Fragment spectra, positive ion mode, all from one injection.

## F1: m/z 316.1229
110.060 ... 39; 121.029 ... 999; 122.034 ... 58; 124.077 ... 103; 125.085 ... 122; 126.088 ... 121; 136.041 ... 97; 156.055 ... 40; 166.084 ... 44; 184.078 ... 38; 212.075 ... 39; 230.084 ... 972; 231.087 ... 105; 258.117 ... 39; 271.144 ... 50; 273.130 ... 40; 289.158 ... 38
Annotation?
No confident match or formula. Retention 4.0 min.

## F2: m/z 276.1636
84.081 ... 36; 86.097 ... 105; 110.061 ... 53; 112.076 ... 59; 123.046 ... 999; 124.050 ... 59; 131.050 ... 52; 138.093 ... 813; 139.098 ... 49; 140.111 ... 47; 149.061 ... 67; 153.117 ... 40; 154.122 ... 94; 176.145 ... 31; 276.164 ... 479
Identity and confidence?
No confident match or formula. Retention 4.2 min.

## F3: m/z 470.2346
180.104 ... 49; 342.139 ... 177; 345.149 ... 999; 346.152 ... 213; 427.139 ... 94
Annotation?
Unassigned. Retention 4.2 min.

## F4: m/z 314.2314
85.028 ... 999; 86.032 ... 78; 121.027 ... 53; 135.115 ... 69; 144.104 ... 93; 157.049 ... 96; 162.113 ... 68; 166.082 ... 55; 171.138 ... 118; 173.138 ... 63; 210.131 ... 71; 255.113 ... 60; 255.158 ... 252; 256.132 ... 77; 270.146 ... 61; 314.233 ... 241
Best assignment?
Composition C17H32NO4+; not identified further. Class: Fatty Acyls. Retention 4.4 min.

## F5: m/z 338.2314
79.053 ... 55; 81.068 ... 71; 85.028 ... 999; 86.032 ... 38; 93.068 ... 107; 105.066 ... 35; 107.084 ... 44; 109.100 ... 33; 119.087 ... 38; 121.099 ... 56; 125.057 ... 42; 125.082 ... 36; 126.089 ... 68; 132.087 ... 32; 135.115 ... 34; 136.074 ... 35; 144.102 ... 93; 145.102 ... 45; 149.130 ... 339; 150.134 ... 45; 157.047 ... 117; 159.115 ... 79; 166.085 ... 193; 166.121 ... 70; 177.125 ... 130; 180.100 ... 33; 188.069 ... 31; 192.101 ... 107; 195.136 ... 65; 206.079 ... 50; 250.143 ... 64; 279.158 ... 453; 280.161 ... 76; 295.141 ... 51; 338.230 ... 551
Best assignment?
Lipid: CAR 12:3 (C19H31NO4, [M+H]+). Retention 4.4 min.

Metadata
Organism: Homo sapiens
Acquired on: maXis
Preparation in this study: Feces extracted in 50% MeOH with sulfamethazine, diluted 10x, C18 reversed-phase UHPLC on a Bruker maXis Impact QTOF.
Extract: 50% methanol
Material: feces
Treatment: no buffer
Method: C18 RP-UHPLC, Bruker maXis Impact
Clinical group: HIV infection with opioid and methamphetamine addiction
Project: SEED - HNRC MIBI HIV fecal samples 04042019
Tags: CMI, SEED, HIV, fecal, Human
Repository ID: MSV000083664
